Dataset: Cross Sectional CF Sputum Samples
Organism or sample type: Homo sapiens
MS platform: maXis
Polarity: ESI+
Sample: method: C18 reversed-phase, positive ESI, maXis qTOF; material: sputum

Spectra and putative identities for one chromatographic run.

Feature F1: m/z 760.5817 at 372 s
**top** 184.073 [C5H15NO4P+]
**mid** 437.193, 135.010, 327.085, 237.117, 462.766, 641.273, 154.015 [C6H4NO4+], 284.184 [C15H26NO4+], 459.159, 516.233, 161.023 [C9H5O3+], 168.037, 438.203, 577.499, 606.224, 186.125, 197.168, 616.601 [C41H78NO2+], 121.009, 171.115, 478.833
ID: [M+H]+ of PC 34:1, C42H82NO8P (rule-based lipid annotation).

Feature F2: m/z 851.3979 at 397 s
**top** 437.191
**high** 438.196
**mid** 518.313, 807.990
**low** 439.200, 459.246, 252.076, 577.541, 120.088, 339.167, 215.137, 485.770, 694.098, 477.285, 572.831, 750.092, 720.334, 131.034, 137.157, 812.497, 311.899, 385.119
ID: Unknown.

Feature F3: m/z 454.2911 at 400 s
**top** 313.272 [C19H37O3+]
**mid** 314.277, 282.281, 283.282, 239.237 [C16H31O+], 109.099, 315.274, 155.009
**low** 139.152, 228.266, 413.178, 95.084, 123.117 [C9H15+], 98.986, 334.151, 251.962, 173.022 [C3H10O6P+], 192.087, 199.048, 85.097, 103.073, 211.074
ID: lysophosphatidylethanolamine; LPE 16:0; C21H44NO7P; [M+H]+.

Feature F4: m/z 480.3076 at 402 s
**top** 339.290 [C21H39O3+]
**mid** 111.116 [C8H15+], 340.293, 109.098, 121.104, 150.124, 340.343, 277.153, 212.988, 411.225, 95.083, 153.128 [C10H17O+], 228.017, 107.083, 135.118, 113.089, 149.134, 106.073, 193.971, 135.003, 229.138, 308.285
ID: lysophosphatidylethanolamine; LPE 18:1; C23H46NO7P; [M+H]+. Double-bond position and branching are not determined.

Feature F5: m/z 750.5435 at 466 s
**top** 184.073 [C5H15NO4P+]
**mid** 361.276, 185.075, 147.118, 748.613, 725.575, 391.268, 747.602, 143.013, 362.274, 611.529, 164.018, 116.055, 692.502 [C40H71NO6P+]
**low** 163.146, 612.534 [C40H70NO3+], 158.035, 339.310, 201.118, 275.125 [C9H24O7P+], 746.512, 281.275
ID: Ion formula probably C43H77NO7P+. (p = 0.74)

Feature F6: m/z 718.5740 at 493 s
**top** 184.073 [C5H15NO4P+]
**mid** 285.277 [C18H37O2+], 337.101, 575.494, 128.827, 203.065, 366.857, 186.076, 202.004, 176.061, 317.974, 455.864, 389.207 [C19H34O6P+], 439.211, 294.149, 336.150, 83.079, 403.274, 656.443, 206.887, 340.123, 268.853
ID: Level 3: PC O-32:1 | C40H80NO7P | [M+H]+. Only the total of carbons and double bonds is known.

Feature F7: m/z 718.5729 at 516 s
**top** 184.073 [C5H15NO4P+]
**mid** 659.293, 185.077
**low** 660.310, 117.058, 125.004, 411.007, 147.083, 125.995 [CH5NO4P+], 217.048, 339.178, 652.471, 86.099, 526.308, 457.278, 465.224, 104.111, 119.844, 184.110 [C6H19NO3P+], 189.022, 318.957, 547.050
ID: Lipid: PC O-32:1 (C40H80NO7P, [M+H]+). Sum composition; the individual chains are not resolved.

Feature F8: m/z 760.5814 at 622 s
**top** 184.072 [C5H15NO4P+]
**mid** 185.077, 216.919
**low** 760.588 [C42H83NO8P+ (precursor)], 758.563, 125.006, 184.120, 300.890, 386.962, 147.013, 266.262, 232.884, 548.319, 718.513, 99.112, 379.328, 457.304, 496.904, 697.478, 758.692, 175.132 [C9H19O3+], 227.126
ID: phosphatidylcholine; PC 34:1; C42H82NO8P; [M+H]+. Only the total of carbons and double bonds is known.

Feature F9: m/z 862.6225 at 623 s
**top** 520.509 [C34H66NO2+], 264.267 [C18H34N+]
**high** 521.511
**mid** 282.278 [C18H36NO+], 502.495 [C34H64NO+], 265.269, 503.504, 845.619 [C46H87NO12+•], 844.612 [C46H86NO12+]
**low** 522.513, 252.266, 520.574, 728.520, 283.281, 109.102, 490.496 [C33H64NO+], 410.685, 538.510, 421.871, 264.177, 846.620, 200.172
ID: Level 3: C46H87NO13 | [M+H]+ | Hex2Cer 18:1;O2/16:0 or isomer.

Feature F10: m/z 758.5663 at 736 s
**top** 184.073 [C5H15NO4P+]
**mid** 216.920, 218.917, 496.320, 310.878, 362.120
**low** 241.051, 288.939, 323.914, 571.975, 313.133, 490.878, 286.901, 343.022, 321.907, 184.890, 524.030, 571.034, 695.460, 295.883, 158.962, 234.184 [C15H24NO+]
ID: PC 34:2, C42H80NO8P, [M+H]+; phosphatidylcholine by its class-specific fragments.

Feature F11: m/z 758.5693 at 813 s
**top** 184.073 [C5H15NO4P+]
**mid** 172.081, 83.938, 185.079, 136.074, 288.152, 110.072, 230.077 [C6H17NO6P+], 567.661, 186.122, 237.129, 189.082, 542.803, 244.098 [C14H14NO3+], 263.247, 549.027, 363.286, 129.901, 578.559, 129.100, 301.111, 471.759
ID: PC 34:2, C42H80NO8P, [M+H]+; phosphatidylcholine by its class-specific fragments. Sum composition; the individual chains are not resolved.
